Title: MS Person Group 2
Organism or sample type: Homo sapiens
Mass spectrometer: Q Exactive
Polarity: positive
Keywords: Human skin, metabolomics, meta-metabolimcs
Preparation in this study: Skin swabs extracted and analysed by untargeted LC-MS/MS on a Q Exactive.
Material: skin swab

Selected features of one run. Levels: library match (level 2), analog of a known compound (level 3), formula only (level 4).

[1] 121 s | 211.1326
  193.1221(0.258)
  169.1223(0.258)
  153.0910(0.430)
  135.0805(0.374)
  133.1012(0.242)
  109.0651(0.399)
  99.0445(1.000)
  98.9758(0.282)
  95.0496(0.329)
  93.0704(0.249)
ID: Composition C12H19O3+; not identified further. May be an in-source fragment.
Assigned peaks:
- m/z 193.1221 C12H17O2+ (H2O lost)
- m/z 169.1223 C10H17O2+ (C2H2O lost)
- m/z 153.0910 C9H13O2+ (C3H6O lost)
- m/z 135.0805 C9H11O+ (C3H8O2 lost)
- m/z 109.0651 C7H9O+ (C5H10O2 lost)
- m/z 99.0445 C5H7O2+ (C7H12O lost)
- m/z 95.0496 C6H7O+ (C6H12O2 lost)
- m/z 93.0704 C7H9+ (C5H10O3 lost)

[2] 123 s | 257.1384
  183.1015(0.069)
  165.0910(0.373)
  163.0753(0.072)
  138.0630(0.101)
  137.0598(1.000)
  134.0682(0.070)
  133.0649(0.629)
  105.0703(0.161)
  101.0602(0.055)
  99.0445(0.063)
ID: Composition C13H21O5+; not identified further.
Assigned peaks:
- m/z 183.1015 C10H15O3+ (C3H6O2 lost)
- m/z 165.0910 C10H13O2+ (C3H8O3 lost)
- m/z 163.0753 C10H11O2+ (C3H10O3 lost)
- m/z 137.0598 C8H9O2+ (C5H12O3 lost)
- m/z 133.0649 C9H9O+ (C4H12O4 lost)
- m/z 105.0703 C8H9+ (C5H12O5 lost)
- m/z 101.0602 C5H9O2+ (C8H12O3 lost)
- m/z 99.0445 C5H7O2+ (C8H14O3 lost)

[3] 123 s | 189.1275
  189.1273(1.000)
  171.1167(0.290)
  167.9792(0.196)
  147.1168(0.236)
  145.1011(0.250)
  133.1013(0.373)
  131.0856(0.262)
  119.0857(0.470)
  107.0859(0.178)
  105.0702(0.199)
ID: Composition C13H17O+; not identified further.
Assigned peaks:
- m/z 189.1273 C13H17O+ precursor
- m/z 171.1167 C13H15+ (H2O lost)
- m/z 147.1168 C11H15+ (C2H2O lost)
- m/z 145.1011 C11H13+ (C2H4O lost)
- m/z 131.0856 C10H11+ (C3H6O lost)
- m/z 119.0857 C9H11+ (C4H6O lost)
- m/z 107.0859 C8H11+ (C5H6O lost)
- m/z 105.0702 C8H9+ (C5H8O lost)

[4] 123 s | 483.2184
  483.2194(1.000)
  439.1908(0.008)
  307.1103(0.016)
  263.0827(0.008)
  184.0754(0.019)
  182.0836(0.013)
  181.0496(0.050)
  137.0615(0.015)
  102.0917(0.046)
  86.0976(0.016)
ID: Not annotated.

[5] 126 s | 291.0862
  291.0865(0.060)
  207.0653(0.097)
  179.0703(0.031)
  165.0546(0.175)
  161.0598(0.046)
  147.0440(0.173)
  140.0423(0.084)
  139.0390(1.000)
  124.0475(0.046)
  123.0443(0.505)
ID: Level 2: epicatechin | C15H14O6 | [M+H]+ | Oc1cc(O)c2c(c1)OC(c1ccc(O)c(O)c1)C(O)C2 Could also be 3`,4,4`,5,7-Pentahydroxyflavan (Oc1cc(O)c2c(c1)OC(c1ccc(O)c(O)c1)CC2O). Class: Phenylpropanoids and polyketides / Flavonoids.
Assigned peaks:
- m/z 291.0865 C15H15O6+ precursor
- m/z 207.0653 C11H11O4+ (C4H4O2 lost)
- m/z 179.0703 C10H11O3+ (C5H4O3 lost)
- m/z 165.0546 C9H9O3+ (C6H6O3 lost)
- m/z 161.0598 C10H9O2+ (C5H6O4 lost)
- m/z 147.0440 C9H7O2+ (C6H8O4 lost)
- m/z 139.0390 C7H7O3+ (C8H8O3 lost)
- m/z 123.0443 C7H7O2+ (C8H8O4 lost)

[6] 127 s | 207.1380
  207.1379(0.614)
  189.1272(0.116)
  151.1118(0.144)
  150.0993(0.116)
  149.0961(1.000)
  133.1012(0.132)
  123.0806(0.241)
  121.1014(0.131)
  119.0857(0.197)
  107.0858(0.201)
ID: Composition C13H19O2+; not identified further.
Assigned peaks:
- m/z 207.1379 C13H19O2+ precursor
- m/z 189.1272 C13H17O+ (H2O lost)
- m/z 151.1118 C10H15O+ (C3H4O lost)
- m/z 149.0961 C10H13O+ (C3H6O lost)
- m/z 123.0806 C8H11O+ (C5H8O lost)
- m/z 121.1014 C9H13+ (C4H6O2 lost)
- m/z 119.0857 C9H11+ (C4H8O2 lost)
- m/z 107.0858 C8H11+ (C5H8O2 lost)

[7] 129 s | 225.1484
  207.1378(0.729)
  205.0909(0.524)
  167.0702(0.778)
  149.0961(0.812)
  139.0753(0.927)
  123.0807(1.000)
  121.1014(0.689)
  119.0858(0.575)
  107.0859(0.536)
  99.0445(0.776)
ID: Composition C13H21O3+; not identified further.
Assigned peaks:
- m/z 207.1378 C13H19O2+ (H2O lost)
- m/z 167.0702 C9H11O3+ (C4H10 lost)
- m/z 149.0961 C10H13O+ (C3H8O2 lost)
- m/z 139.0753 C8H11O2+ (C5H10O lost)
- m/z 123.0807 C8H11O+ (C5H10O2 lost)
- m/z 121.1014 C9H13+ (C4H8O3 lost)
- m/z 119.0858 C9H11+ (C4H10O3 lost)
- m/z 107.0859 C8H11+ (C5H10O3 lost)
- m/z 99.0445 C5H7O2+ (C8H14O lost)

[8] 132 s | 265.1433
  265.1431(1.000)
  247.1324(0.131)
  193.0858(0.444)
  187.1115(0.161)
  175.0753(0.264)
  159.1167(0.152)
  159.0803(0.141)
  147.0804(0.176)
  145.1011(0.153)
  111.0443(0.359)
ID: Composition C15H21O4+; not identified further.
Assigned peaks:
- m/z 265.1431 C15H21O4+ precursor
- m/z 247.1324 C15H19O3+ (H2O lost)
- m/z 193.0858 C11H13O3+ (C4H8O lost)
- m/z 187.1115 C13H15O+ (C2H6O3 lost)
- m/z 175.0753 C11H11O2+ (C4H10O2 lost)
- m/z 159.1167 C12H15+ (C3H6O4 lost)
- m/z 159.0803 C11H11O+ (C4H10O3 lost)
- m/z 147.0804 C10H11O+ (C5H10O3 lost)
- m/z 145.1011 C11H13+ (C4H8O4 lost)
- m/z 111.0443 C6H7O2+ (C9H14O2 lost)

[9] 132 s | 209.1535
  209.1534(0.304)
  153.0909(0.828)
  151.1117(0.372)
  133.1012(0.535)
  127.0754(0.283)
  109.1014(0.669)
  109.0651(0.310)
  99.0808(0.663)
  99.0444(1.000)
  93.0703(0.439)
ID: Composition C13H21O2+; not identified further.
Assigned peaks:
- m/z 209.1534 C13H21O2+ precursor
- m/z 153.0909 C9H13O2+ (C4H8 lost)
- m/z 151.1117 C10H15O+ (C3H6O lost)
- m/z 127.0754 C7H11O2+ (C6H10 lost)
- m/z 109.1014 C8H13+ (C5H8O2 lost)
- m/z 109.0651 C7H9O+ (C6H12O lost)
- m/z 99.0808 C6H11O+ (C7H10O lost)
- m/z 99.0444 C5H7O2+ (C8H14 lost)
- m/z 93.0703 C7H9+ (C6H12O2 lost)

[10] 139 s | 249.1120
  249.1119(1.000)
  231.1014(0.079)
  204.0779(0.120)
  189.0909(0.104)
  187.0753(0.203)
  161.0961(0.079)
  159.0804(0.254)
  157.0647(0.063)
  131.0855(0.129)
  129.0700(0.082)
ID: Composition C14H17O4+; not identified further.
Assigned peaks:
- m/z 249.1119 C14H17O4+ precursor
- m/z 231.1014 C14H15O3+ (H2O lost)
- m/z 204.0779 C12H12O3+•
- m/z 189.0909 C12H13O2+ (C2H4O2 lost)
- m/z 187.0753 C12H11O2+ (C2H6O2 lost)
- m/z 161.0961 C11H13O+ (C3H4O3 lost)
- m/z 159.0804 C11H11O+ (C3H6O3 lost)
- m/z 157.0647 C11H9O+ (C3H8O3 lost)
- m/z 131.0855 C10H11+ (C4H6O4 lost)
- m/z 129.0700 C10H9+ (C4H8O4 lost)

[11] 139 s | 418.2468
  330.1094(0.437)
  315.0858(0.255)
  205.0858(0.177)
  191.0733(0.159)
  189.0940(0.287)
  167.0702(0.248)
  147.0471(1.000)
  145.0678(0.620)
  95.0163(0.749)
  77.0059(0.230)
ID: No annotation.

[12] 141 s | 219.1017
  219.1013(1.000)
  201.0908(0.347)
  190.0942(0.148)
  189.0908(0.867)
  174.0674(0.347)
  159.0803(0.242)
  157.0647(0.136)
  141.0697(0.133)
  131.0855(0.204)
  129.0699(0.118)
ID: Composition C13H15O3+; not identified further. May be an in-source fragment.
Assigned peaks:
- m/z 219.1013 C13H15O3+ precursor
- m/z 201.0908 C13H13O2+ (H2O lost)
- m/z 189.0908 C12H13O2+ (CH2O lost)
- m/z 174.0674 C11H10O2+•
- m/z 159.0803 C11H11O+ (C2H4O2 lost)
- m/z 157.0647 C11H9O+ (C2H6O2 lost)
- m/z 141.0697 C11H9+ (C2H6O3 lost)
- m/z 131.0855 C10H11+ (C3H4O3 lost)
- m/z 129.0699 C10H9+ (C3H6O3 lost)

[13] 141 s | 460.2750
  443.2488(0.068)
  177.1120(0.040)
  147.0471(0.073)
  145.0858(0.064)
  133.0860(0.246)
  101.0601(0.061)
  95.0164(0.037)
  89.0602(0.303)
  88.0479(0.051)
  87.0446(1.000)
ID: Likely formula C19H38O11 ([M+NH4]+, ion C19H42NO11+).
Assigned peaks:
- m/z 443.2488 C19H39O11+ (NH3 lost)
- m/z 177.1120 C8H17O4+
- m/z 145.0858 C7H13O3+
- m/z 101.0601 C5H9O2+
- m/z 89.0602 C4H9O2+
- m/z 87.0446 C4H7O2+

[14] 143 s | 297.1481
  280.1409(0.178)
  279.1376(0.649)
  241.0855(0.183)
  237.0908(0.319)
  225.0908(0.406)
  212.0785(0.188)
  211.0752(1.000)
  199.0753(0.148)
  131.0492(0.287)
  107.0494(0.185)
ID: Composition C19H21O3+; not identified further.
Assigned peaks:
- m/z 279.1376 C19H19O2+ (H2O lost)
- m/z 241.0855 C15H13O3+ (C4H8 lost)
- m/z 237.0908 C16H13O2+ (C3H8O lost)
- m/z 225.0908 C15H13O2+ (C4H8O lost)
- m/z 211.0752 C14H11O2+ (C5H10O lost)
- m/z 199.0753 C13H11O2+ (C6H10O lost)
- m/z 131.0492 C9H7O+ (C10H14O2 lost)
- m/z 107.0494 C7H7O+ (C12H14O2 lost)

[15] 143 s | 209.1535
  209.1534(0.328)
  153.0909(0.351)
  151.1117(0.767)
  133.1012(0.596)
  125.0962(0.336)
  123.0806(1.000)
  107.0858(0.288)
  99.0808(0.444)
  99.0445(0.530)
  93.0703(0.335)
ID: Composition C13H21O2+; not identified further.
Assigned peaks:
- m/z 209.1534 C13H21O2+ precursor
- m/z 153.0909 C9H13O2+ (C4H8 lost)
- m/z 151.1117 C10H15O+ (C3H6O lost)
- m/z 125.0962 C8H13O+ (C5H8O lost)
- m/z 123.0806 C8H11O+ (C5H10O lost)
- m/z 107.0858 C8H11+ (C5H10O2 lost)
- m/z 99.0808 C6H11O+ (C7H10O lost)
- m/z 99.0445 C5H7O2+ (C8H14 lost)
- m/z 93.0703 C7H9+ (C6H12O2 lost)

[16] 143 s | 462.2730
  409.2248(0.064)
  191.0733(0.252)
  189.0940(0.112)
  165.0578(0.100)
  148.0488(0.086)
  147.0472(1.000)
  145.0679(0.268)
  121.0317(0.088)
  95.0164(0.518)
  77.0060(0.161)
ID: No confident match or formula.

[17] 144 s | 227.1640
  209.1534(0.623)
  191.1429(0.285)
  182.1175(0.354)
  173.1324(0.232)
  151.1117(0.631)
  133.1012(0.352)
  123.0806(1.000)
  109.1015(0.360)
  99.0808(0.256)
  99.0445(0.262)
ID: Likely formula C13H22O3 ([M+H]+, ion C13H23O3+).
Possible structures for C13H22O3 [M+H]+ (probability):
- 6,6-dimethyl-2,5,10-undecanetrione, CC(=O)CCCC(C)(C)C(=O)CCC(C)=O (17%)
- other (83%)
Assigned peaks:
- m/z 209.1534 C13H21O2+ (H2O lost)
- m/z 191.1429 C13H19O+ (2 H2O lost)
- m/z 173.1324 C13H17+ (3 H2O lost)
- m/z 151.1117 C10H15O+ (C3H8O2 lost)
- m/z 123.0806 C8H11O+ (C5H12O2 lost)
- m/z 109.1015 C8H13+ (C5H10O3 lost)
- m/z 99.0808 C6H11O+ (C7H12O2 lost)
- m/z 99.0445 C5H7O2+ (C8H16O lost)

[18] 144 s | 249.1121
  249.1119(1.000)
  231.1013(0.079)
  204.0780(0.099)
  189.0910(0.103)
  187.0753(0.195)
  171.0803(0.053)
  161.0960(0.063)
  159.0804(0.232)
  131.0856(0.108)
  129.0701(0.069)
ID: Composition C14H17O4+; not identified further. May be an in-source fragment.
Assigned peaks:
- m/z 249.1119 C14H17O4+ precursor
- m/z 231.1013 C14H15O3+ (H2O lost)
- m/z 204.0780 C12H12O3+•
- m/z 189.0910 C12H13O2+ (C2H4O2 lost)
- m/z 187.0753 C12H11O2+ (C2H6O2 lost)
- m/z 171.0803 C12H11O+ (C2H6O3 lost)
- m/z 161.0960 C11H13O+ (C3H4O3 lost)
- m/z 159.0804 C11H11O+ (C3H6O3 lost)
- m/z 131.0856 C10H11+ (C4H6O4 lost)
- m/z 129.0701 C10H9+ (C4H8O4 lost)

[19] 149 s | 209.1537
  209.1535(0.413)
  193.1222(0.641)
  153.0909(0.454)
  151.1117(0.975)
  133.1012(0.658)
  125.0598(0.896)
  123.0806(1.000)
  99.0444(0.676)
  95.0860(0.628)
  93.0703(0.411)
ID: Composition C13H21O2+; not identified further.
Assigned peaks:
- m/z 209.1535 C13H21O2+ precursor
- m/z 193.1222 C12H17O2+ (CH4 lost)
- m/z 153.0909 C9H13O2+ (C4H8 lost)
- m/z 151.1117 C10H15O+ (C3H6O lost)
- m/z 125.0598 C7H9O2+ (C6H12 lost)
- m/z 123.0806 C8H11O+ (C5H10O lost)
- m/z 99.0444 C5H7O2+ (C8H14 lost)
- m/z 95.0860 C7H11+ (C6H10O2 lost)
- m/z 93.0703 C7H9+ (C6H12O2 lost)

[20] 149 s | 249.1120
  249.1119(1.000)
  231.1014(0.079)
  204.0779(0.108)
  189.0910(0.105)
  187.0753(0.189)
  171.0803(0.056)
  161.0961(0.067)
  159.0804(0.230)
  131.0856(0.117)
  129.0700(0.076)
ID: Composition C14H17O4+; not identified further.
Assigned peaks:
- m/z 249.1119 C14H17O4+ precursor
- m/z 231.1014 C14H15O3+ (H2O lost)
- m/z 204.0779 C12H12O3+•
- m/z 189.0910 C12H13O2+ (C2H4O2 lost)
- m/z 187.0753 C12H11O2+ (C2H6O2 lost)
- m/z 171.0803 C12H11O+ (C2H6O3 lost)
- m/z 161.0961 C11H13O+ (C3H4O3 lost)
- m/z 159.0804 C11H11O+ (C3H6O3 lost)
- m/z 131.0856 C10H11+ (C4H6O4 lost)
- m/z 129.0700 C10H9+ (C4H8O4 lost)

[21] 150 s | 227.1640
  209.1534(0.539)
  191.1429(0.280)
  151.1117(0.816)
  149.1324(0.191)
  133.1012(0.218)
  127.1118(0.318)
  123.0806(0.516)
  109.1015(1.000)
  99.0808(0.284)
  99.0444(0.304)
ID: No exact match. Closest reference: 7-methylidene-10-oxo-4-propan-2-ylundec-5-enoic acid, C=C(C=CC(CCC(=O)O)C(C)C)CCC(C)=O ([M+H]+ 253.1798), shifted by -26.0157 (-C2H2). Ion C13H23O3+, neutral C13H22O3. The formula is firmer than the structure.
Assigned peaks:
- m/z 209.1534 C13H21O2+ (H2O lost)
- m/z 191.1429 C13H19O+ (2 H2O lost)
- m/z 151.1117 C10H15O+ (C3H8O2 lost)
- m/z 149.1324 C11H17+ (C2H6O3 lost)
- m/z 127.1118 C8H15O+ (C5H8O2 lost)
- m/z 123.0806 C8H11O+ (C5H12O2 lost)
- m/z 109.1015 C8H13+ (C5H10O3 lost)
- m/z 99.0444 C5H7O2+ (C8H16O lost)

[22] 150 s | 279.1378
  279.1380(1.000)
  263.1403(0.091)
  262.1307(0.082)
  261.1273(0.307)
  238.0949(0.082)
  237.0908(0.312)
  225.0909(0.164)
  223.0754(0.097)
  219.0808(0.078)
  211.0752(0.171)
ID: Composition C19H19O2+; not identified further.
Assigned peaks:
- m/z 279.1380 C19H19O2+ precursor
- m/z 261.1273 C19H17O+ (H2O lost)
- m/z 237.0908 C16H13O2+ (C3H6 lost)
- m/z 225.0909 C15H13O2+ (C4H6 lost)
- m/z 223.0754 C15H11O2+ (C4H8 lost)
- m/z 219.0808 C16H11O+ (C3H8O lost)
- m/z 211.0752 C14H11O2+ (C5H8 lost)

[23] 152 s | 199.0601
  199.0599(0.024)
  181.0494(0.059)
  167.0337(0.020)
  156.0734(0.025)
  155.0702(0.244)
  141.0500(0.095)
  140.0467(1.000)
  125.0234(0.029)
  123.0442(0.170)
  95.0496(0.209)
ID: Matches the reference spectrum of Syringic acid. Formula C9H10O5, ion [M+H]+, structure COc1cc(C(=O)O)cc(OC)c1O. Compound class: Benzenoids > Benzene and substituted derivatives.
Assigned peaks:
- m/z 199.0599 C9H11O5+ precursor
- m/z 181.0494 C9H9O4+ (H2O lost)
- m/z 167.0337 C8H7O4+ (CH4O lost)
- m/z 155.0702 C8H11O3+ (CO2 lost)
- m/z 140.0467 C7H8O3+•
- m/z 125.0234 C6H5O3+ (C3H6O2 lost)
- m/z 123.0442 C7H7O2+ (C2H4O3 lost)
- m/z 95.0496 C6H7O+ (C3H4O4 lost)

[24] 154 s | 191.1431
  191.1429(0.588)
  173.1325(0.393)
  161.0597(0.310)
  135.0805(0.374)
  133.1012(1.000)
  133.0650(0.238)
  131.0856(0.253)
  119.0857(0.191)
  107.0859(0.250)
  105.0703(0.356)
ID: Composition C13H19O+; not identified further.
Assigned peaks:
- m/z 191.1429 C13H19O+ precursor
- m/z 173.1325 C13H17+ (H2O lost)
- m/z 135.0805 C9H11O+ (C4H8 lost)
- m/z 133.0650 C9H9O+ (C4H10 lost)
- m/z 131.0856 C10H11+ (C3H8O lost)
- m/z 119.0857 C9H11+ (C4H8O lost)
- m/z 107.0859 C8H11+ (C5H8O lost)
- m/z 105.0703 C8H9+ (C5H10O lost)

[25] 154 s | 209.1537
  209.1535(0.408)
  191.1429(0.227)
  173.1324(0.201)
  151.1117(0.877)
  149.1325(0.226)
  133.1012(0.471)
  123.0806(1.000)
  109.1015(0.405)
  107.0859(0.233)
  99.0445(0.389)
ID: Composition C13H21O2+; not identified further.
Assigned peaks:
- m/z 209.1535 C13H21O2+ precursor
- m/z 191.1429 C13H19O+ (H2O lost)
- m/z 173.1324 C13H17+ (2 H2O lost)
- m/z 151.1117 C10H15O+ (C3H6O lost)
- m/z 149.1325 C11H17+ (C2H4O2 lost)
- m/z 123.0806 C8H11O+ (C5H10O lost)
- m/z 109.1015 C8H13+ (C5H8O2 lost)
- m/z 107.0859 C8H11+ (C5H10O2 lost)
- m/z 99.0445 C5H7O2+ (C8H14 lost)

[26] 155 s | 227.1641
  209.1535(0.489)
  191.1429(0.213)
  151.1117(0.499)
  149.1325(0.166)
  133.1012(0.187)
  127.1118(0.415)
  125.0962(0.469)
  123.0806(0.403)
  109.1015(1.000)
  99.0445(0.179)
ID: Composition C13H23O3+; not identified further.
Assigned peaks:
- m/z 209.1535 C13H21O2+ (H2O lost)
- m/z 191.1429 C13H19O+ (2 H2O lost)
- m/z 151.1117 C10H15O+ (C3H8O2 lost)
- m/z 149.1325 C11H17+ (C2H6O3 lost)
- m/z 127.1118 C8H15O+ (C5H8O2 lost)
- m/z 125.0962 C8H13O+ (C5H10O2 lost)
- m/z 123.0806 C8H11O+ (C5H12O2 lost)
- m/z 109.1015 C8H13+ (C5H10O3 lost)
- m/z 99.0445 C5H7O2+ (C8H16O lost)

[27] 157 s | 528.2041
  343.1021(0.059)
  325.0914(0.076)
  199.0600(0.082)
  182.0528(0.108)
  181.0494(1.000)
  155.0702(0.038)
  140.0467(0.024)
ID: Unassigned.

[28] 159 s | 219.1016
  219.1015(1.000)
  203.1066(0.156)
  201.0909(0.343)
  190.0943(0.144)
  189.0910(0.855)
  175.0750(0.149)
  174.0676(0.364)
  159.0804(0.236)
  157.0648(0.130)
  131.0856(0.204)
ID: Composition C13H15O3+; not identified further.
Assigned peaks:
- m/z 219.1015 C13H15O3+ precursor
- m/z 201.0909 C13H13O2+ (H2O lost)
- m/z 189.0910 C12H13O2+ (CH2O lost)
- m/z 175.0750 C11H11O2+ (C2H4O lost)
- m/z 174.0676 C11H10O2+•
- m/z 159.0804 C11H11O+ (C2H4O2 lost)
- m/z 157.0648 C11H9O+ (C2H6O2 lost)
- m/z 131.0856 C10H11+ (C3H4O3 lost)

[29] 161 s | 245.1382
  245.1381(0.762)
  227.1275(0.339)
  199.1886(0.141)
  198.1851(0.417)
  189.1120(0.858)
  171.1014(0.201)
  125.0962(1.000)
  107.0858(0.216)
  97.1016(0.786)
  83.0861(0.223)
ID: Composition C12H21O5+; not identified further.
Assigned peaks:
- m/z 245.1381 C12H21O5+ precursor
- m/z 227.1275 C12H19O4+ (H2O lost)
- m/z 189.1120 C9H17O4+ (C3H4O lost)
- m/z 171.1014 C9H15O3+ (C3H6O2 lost)
- m/z 125.0962 C8H13O+ (C4H8O4 lost)
- m/z 107.0858 C8H11+ (C4H10O5 lost)
- m/z 97.1016 C7H13+ (C5H8O5 lost)
- m/z 83.0861 C6H11+ (C6H10O5 lost)

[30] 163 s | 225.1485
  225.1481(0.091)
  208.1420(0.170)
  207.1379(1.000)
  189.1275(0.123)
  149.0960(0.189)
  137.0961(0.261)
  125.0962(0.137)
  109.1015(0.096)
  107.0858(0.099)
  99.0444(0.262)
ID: Likely formula C13H20O3 ([M+H]+, ion C13H21O3+).
Assigned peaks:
- m/z 225.1481 C13H21O3+ precursor
- m/z 207.1379 C13H19O2+ (H2O lost)
- m/z 189.1275 C13H17O+ (2 H2O lost)
- m/z 149.0960 C10H13O+ (C3H8O2 lost)
- m/z 137.0961 C9H13O+ (C4H8O2 lost)
- m/z 125.0962 C8H13O+ (C5H8O2 lost)
- m/z 109.1015 C8H13+ (C5H8O3 lost)
- m/z 107.0858 C8H11+ (C5H10O3 lost)
- m/z 99.0444 C5H7O2+ (C8H14O lost)

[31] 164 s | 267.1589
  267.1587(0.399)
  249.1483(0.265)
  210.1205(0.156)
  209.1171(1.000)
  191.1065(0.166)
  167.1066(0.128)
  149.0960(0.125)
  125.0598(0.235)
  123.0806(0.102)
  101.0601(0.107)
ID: Composition C15H23O4+; not identified further.
Assigned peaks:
- m/z 267.1587 C15H23O4+ precursor
- m/z 249.1483 C15H21O3+ (H2O lost)
- m/z 209.1171 C12H17O3+ (C3H6O lost)
- m/z 191.1065 C12H15O2+ (C3H8O2 lost)
- m/z 167.1066 C10H15O2+ (C5H8O2 lost)
- m/z 149.0960 C10H13O+ (C5H10O3 lost)
- m/z 125.0598 C7H9O2+ (C8H14O2 lost)
- m/z 123.0806 C8H11O+ (C7H12O3 lost)
- m/z 101.0601 C5H9O2+ (C10H14O2 lost)

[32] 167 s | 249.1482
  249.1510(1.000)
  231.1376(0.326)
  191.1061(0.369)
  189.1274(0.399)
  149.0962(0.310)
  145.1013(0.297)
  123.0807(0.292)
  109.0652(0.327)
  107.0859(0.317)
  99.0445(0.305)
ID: Not annotated.

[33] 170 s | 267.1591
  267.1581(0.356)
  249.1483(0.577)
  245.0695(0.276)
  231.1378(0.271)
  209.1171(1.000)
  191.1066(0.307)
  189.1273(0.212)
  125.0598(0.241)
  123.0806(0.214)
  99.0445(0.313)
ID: Composition C15H23O4+; not identified further.
Assigned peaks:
- m/z 267.1581 C15H23O4+ precursor
- m/z 249.1483 C15H21O3+ (H2O lost)
- m/z 231.1378 C15H19O2+ (2 H2O lost)
- m/z 209.1171 C12H17O3+ (C3H6O lost)
- m/z 191.1066 C12H15O2+ (C3H8O2 lost)
- m/z 189.1273 C13H17O+ (C2H6O3 lost)
- m/z 125.0598 C7H9O2+ (C8H14O2 lost)
- m/z 123.0806 C8H11O+ (C7H12O3 lost)
- m/z 99.0445 C5H7O2+ (C10H16O2 lost)

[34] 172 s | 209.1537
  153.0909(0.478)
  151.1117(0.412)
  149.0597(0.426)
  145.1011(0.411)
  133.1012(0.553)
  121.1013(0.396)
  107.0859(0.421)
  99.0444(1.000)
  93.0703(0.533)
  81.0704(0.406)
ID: Composition C13H21O2+; not identified further.
Assigned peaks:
- m/z 153.0909 C9H13O2+ (C4H8 lost)
- m/z 151.1117 C10H15O+ (C3H6O lost)
- m/z 145.1011 C11H13+ (C2H8O2 lost)
- m/z 121.1013 C9H13+ (C4H8O2 lost)
- m/z 107.0859 C8H11+ (C5H10O2 lost)
- m/z 99.0444 C5H7O2+ (C8H14 lost)
- m/z 93.0703 C7H9+ (C6H12O2 lost)
- m/z 81.0704 C6H9+ (C7H12O2 lost)

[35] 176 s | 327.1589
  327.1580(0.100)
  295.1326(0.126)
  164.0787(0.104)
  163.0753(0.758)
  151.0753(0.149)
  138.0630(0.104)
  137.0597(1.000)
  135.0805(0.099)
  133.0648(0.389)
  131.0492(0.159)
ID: Composition C20H23O4+; not identified further.
Possible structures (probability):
- Secoisolariciresinol, COc1cc(CC(CO)C(CO)Cc2ccc(O)c(OC)c2)ccc1O as [M+H-2H2O]+ (30%)
- COc1ccc2c(c1)CC(C1COc3ccc(OC)cc3C1)CO2 as [M+H]+ (3%)
- other (67%)
Assigned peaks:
- m/z 327.1580 C20H23O4+ precursor
- m/z 295.1326 C19H19O3+ (CH4O lost)
- m/z 163.0753 C10H11O2+ (C10H12O2 lost)
- m/z 151.0753 C9H11O2+ (C11H12O2 lost)
- m/z 137.0597 C8H9O2+ (C12H14O2 lost)
- m/z 135.0805 C9H11O+ (C11H12O3 lost)
- m/z 133.0648 C9H9O+ (C11H14O3 lost)
- m/z 131.0492 C9H7O+ (C11H16O3 lost)

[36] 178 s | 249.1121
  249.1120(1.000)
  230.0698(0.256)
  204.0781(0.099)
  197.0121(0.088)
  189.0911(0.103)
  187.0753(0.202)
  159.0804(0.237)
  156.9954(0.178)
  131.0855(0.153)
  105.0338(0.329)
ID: Composition C14H17O4+; not identified further.
Assigned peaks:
- m/z 249.1120 C14H17O4+ precursor
- m/z 204.0781 C12H12O3+•
- m/z 189.0911 C12H13O2+ (C2H4O2 lost)
- m/z 187.0753 C12H11O2+ (C2H6O2 lost)
- m/z 159.0804 C11H11O+ (C3H6O3 lost)
- m/z 131.0855 C10H11+ (C4H6O4 lost)
- m/z 105.0338 C7H5O+ (C7H12O3 lost)

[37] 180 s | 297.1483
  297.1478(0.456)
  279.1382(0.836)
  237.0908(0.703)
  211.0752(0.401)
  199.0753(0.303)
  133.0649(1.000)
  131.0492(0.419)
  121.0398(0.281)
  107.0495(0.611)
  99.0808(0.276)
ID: Composition C19H21O3+; not identified further.
Assigned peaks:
- m/z 297.1478 C19H21O3+ precursor
- m/z 279.1382 C19H19O2+ (H2O lost)
- m/z 237.0908 C16H13O2+ (C3H8O lost)
- m/z 211.0752 C14H11O2+ (C5H10O lost)
- m/z 199.0753 C13H11O2+ (C6H10O lost)
- m/z 133.0649 C9H9O+ (C10H12O2 lost)
- m/z 131.0492 C9H7O+ (C10H14O2 lost)
- m/z 107.0495 C7H7O+ (C12H14O2 lost)
- m/z 99.0808 C6H11O+ (C13H10O2 lost)

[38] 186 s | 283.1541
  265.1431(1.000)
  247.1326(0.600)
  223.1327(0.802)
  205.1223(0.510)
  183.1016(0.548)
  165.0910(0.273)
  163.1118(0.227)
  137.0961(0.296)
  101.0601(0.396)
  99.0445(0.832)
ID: Composition C15H23O5+; not identified further.
Assigned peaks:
- m/z 265.1431 C15H21O4+ (H2O lost)
- m/z 247.1326 C15H19O3+ (2 H2O lost)
- m/z 223.1327 C13H19O3+ (C2H4O2 lost)
- m/z 205.1223 C13H17O2+ (C2H6O3 lost)
- m/z 183.1016 C10H15O3+ (C5H8O2 lost)
- m/z 165.0910 C10H13O2+ (C5H10O3 lost)
- m/z 163.1118 C11H15O+ (C4H8O4 lost)
- m/z 137.0961 C9H13O+ (C6H10O4 lost)
- m/z 101.0601 C5H9O2+ (C10H14O3 lost)
- m/z 99.0445 C5H7O2+ (C10H16O3 lost)
